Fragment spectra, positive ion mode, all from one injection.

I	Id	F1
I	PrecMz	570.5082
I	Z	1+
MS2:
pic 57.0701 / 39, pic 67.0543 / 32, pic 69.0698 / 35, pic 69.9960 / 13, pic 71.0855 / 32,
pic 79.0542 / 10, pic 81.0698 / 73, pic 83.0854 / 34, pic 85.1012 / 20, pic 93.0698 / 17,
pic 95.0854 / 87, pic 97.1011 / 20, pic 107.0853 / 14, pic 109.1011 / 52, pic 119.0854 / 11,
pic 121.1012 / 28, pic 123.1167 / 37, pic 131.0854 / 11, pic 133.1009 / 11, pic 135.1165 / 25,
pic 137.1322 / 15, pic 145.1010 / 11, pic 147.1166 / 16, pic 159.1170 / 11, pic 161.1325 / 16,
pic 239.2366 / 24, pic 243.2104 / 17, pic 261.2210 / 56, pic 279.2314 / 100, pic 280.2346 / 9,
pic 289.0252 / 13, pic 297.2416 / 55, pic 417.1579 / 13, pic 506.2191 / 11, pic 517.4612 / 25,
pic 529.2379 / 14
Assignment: Ion C34H68NO5+, likely [M+NH4]+ of C34H64O5; structure open. Likely class: Fatty Acyls. Estimated probability 0.99. Elutes at 619 s.
Annotated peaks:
- 57.0701 C4H9+
- 67.0543 C5H7+
- 69.0698 C5H9+
- 71.0855 C5H11+
- 79.0542 C6H7+
- 81.0698 C6H9+
- 83.0854 C6H11+
- 85.1012 C6H13+
- 93.0698 C7H9+
- 95.0854 C7H11+
- 97.1011 C7H13+
- 107.0853 C8H11+
- 109.1011 C8H13+
- 119.0854 C9H11+
- 123.1167 C9H15+
- 131.0854 C10H11+
- 133.1009 C10H13+
- 135.1165 C10H15+
- 137.1322 C10H17+
- 145.1010 C11H13+
- 147.1166 C11H15+
- 159.1170 C12H15+
- 161.1325 C12H17+
- 239.2366 C16H31O+
- 243.2104 C18H27+
- 261.2210 C18H29O+
- 279.2314 C18H31O2+
- 297.2416 C18H33O3+
- 517.4612 C34H61O3+ loss of 2 H2O + NH3

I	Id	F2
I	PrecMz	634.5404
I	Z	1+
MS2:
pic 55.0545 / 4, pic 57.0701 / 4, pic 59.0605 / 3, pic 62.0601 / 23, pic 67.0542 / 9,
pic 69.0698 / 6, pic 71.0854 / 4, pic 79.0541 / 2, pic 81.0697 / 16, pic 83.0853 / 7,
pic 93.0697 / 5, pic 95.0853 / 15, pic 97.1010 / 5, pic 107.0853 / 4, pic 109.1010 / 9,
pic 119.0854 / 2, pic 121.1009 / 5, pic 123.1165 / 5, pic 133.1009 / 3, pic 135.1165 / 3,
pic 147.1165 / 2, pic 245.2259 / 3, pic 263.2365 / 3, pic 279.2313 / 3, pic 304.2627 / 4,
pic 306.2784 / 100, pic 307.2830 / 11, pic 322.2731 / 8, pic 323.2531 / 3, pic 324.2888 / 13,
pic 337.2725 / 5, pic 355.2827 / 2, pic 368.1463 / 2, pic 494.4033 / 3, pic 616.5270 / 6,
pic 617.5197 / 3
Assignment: Precursor ion composition C39H72NO5+; no structure assigned. Elutes at 588 s.
Annotated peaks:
- 62.0601 C2H8NO+
- 67.0542 C5H7+
- 69.0698 C5H9+
- 81.0697 C6H9+
- 83.0853 C6H11+
- 93.0697 C7H9+
- 95.0853 C7H11+
- 97.1010 C7H13+
- 107.0853 C8H11+
- 109.1010 C8H13+
- 123.1165 C9H15+
- 304.2627 C20H34NO+
- 306.2784 C20H36NO+
- 322.2731 C20H36NO2+
- 324.2888 C20H38NO2+
- 337.2725 C21H37O3+
- 616.5270 C39H70NO4+ loss of H2O

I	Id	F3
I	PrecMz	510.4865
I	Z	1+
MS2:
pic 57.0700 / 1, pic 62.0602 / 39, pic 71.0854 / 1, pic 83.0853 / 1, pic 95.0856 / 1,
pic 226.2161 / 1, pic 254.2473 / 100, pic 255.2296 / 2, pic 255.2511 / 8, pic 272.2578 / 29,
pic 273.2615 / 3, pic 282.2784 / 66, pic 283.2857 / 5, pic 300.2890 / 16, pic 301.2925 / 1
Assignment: Ion C32H64NO3+, likely [M+H]+ of C32H63NO3; structure open. Estimated probability 0.96. Elutes at 670 s.
Annotated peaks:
- 62.0602 C2H8NO+
- 254.2473 C16H32NO+
- 272.2578 C16H34NO2+
- 282.2784 C18H36NO+
- 300.2890 C18H38NO2+
Structure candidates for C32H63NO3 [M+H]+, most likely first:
- 2-(hexadecanoylamino)ethyl tetradecanoate, CCCCCCCCCCCCCCCC(=O)NCCOC(=O)CCCCCCCCCCCCC (19%)
- CCCCCCCCCCCCCCCC(=O)OCCNC(=O)CCCCCCCCCCCCC (in silico) (8%)
- N-(2-hydroxyethyl)-N-tetradecanoylhexadecanamide, CCCCCCCCCCCCCCCC(=O)N(CCO)C(=O)CCCCCCCCCCCCC (4%)
- other (69%)

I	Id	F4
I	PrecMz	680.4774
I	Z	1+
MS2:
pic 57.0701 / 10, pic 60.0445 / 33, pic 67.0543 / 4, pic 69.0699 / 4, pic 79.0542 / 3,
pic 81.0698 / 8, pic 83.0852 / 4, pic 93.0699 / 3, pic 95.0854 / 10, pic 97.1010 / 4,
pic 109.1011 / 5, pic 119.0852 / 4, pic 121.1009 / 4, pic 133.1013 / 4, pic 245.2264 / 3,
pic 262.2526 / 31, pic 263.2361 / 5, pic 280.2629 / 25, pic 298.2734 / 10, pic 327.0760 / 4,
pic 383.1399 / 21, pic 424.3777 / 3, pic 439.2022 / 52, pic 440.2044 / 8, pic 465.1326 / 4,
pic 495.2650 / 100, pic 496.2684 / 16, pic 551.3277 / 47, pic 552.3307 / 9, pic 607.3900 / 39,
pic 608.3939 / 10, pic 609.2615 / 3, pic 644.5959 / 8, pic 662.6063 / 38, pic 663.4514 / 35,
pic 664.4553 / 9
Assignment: Composition C42H67NO4P+; not identified further. Likely class: Organic phosphoric acids and derivatives. Estimated probability 0.94. Elutes at 713 s.
Annotated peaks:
- 57.0701 C4H9+
- 67.0543 C5H7+
- 69.0699 C5H9+
- 81.0698 C6H9+
- 95.0854 C7H11+
- 109.1011 C8H13+
- 133.1013 C10H13+
- 262.2526 C18H32N+
- 263.2361 C18H31O+
- 280.2629 C18H34NO+
- 383.1399 C22H24O4P+
- 439.2022 C26H32O4P+
- 495.2650 C30H40O4P+
- 551.3277 C34H48O4P+
- 607.3900 C38H56O4P+ loss of C4H11N
- 663.4514 C42H64O4P+ loss of NH3

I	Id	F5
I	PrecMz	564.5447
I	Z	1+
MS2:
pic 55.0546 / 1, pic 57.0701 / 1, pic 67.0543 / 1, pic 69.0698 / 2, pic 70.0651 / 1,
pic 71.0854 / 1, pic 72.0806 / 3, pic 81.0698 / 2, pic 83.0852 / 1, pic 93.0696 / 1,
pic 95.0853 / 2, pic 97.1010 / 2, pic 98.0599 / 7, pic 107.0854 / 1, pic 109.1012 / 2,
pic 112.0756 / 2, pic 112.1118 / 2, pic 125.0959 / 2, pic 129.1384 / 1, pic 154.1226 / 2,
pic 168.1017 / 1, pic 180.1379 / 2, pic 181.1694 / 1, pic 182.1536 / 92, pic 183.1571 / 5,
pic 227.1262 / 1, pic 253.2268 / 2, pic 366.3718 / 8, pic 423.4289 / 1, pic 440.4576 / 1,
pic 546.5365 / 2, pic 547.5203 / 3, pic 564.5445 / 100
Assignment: Ion formula probably C35H70N3O2+. This ion alone may not settle the call. Estimated probability 0.72. Elutes at 540 s.
Annotated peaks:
- 98.0599 C5H8NO+
- 182.1536 C11H20NO+
- 366.3718 C24H48NO+
- 564.5445 C35H70N3O2+ precursor

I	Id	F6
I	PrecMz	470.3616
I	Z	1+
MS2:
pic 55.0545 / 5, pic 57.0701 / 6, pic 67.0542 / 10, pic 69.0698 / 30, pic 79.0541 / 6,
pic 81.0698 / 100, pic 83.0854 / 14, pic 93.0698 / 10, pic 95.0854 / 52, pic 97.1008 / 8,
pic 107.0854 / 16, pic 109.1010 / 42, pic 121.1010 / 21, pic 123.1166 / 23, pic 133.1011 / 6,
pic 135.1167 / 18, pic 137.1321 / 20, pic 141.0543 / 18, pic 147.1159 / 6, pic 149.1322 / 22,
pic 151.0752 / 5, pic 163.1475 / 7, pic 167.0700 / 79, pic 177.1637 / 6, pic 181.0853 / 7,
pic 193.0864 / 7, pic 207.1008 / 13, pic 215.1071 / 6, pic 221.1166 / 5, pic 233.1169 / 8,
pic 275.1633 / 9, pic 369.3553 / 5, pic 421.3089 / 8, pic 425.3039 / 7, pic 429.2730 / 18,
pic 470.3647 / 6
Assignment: Composition C30H48NO3+; not identified further. Estimated probability 1.00. Elutes at 551 s.
Annotated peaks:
- 55.0545 C4H7+
- 57.0701 C4H9+
- 67.0542 C5H7+
- 69.0698 C5H9+
- 79.0541 C6H7+
- 81.0698 C6H9+
- 83.0854 C6H11+
- 93.0698 C7H9+
- 95.0854 C7H11+
- 97.1008 C7H13+
- 107.0854 C8H11+
- 109.1010 C8H13+
- 123.1166 C9H15+
- 133.1011 C10H13+
- 135.1167 C10H15+
- 137.1321 C10H17+
- 141.0543 C7H9O3+
- 147.1159 C11H15+
- 149.1322 C11H17+
- 151.0752 C9H11O2+
- 163.1475 C12H19+
- 167.0700 C9H11O3+
- 177.1637 C13H21+
- 181.0853 C10H13O3+
- 193.0864 C11H13O3+
- 207.1008 C12H15O3+
- 215.1071 C14H15O2+
- 221.1166 C13H17O3+
- 233.1169 C14H17O3+
- 275.1633 C17H23O3+
- 421.3089 C29H41O2+ loss of CH7NO
- 425.3039 C28H41O3+ loss of C2H7N
- 470.3647 C30H48NO3+ precursor

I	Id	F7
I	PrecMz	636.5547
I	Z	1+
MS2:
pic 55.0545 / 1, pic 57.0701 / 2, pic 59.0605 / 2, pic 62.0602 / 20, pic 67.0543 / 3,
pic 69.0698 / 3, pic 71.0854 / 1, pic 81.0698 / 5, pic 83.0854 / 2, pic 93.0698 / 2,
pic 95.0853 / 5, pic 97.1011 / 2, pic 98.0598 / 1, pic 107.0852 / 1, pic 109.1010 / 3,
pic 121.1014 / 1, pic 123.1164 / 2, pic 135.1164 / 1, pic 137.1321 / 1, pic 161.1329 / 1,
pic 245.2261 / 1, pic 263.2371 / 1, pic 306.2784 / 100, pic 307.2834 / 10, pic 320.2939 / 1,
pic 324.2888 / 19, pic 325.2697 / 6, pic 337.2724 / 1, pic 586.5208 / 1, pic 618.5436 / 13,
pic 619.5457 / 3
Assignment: Composition C39H74NO5+; not identified further. Estimated probability 1.00. Elutes at 604 s.
Annotated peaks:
- 62.0602 C2H8NO+
- 81.0698 C6H9+
- 95.0853 C7H11+
- 306.2784 C20H36NO+
- 324.2888 C20H38NO2+
- 618.5436 C39H72NO4+ loss of H2O

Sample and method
Species: Alternaria
Instrument: Q Exactive
Extract: ethyl acetate
Material: fungal culture extract
Time: 3 weeks
Method: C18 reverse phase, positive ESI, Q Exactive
Study: Chemical and Genetic Fungal Diversity
Tags: LCMS, ALTERNARIA
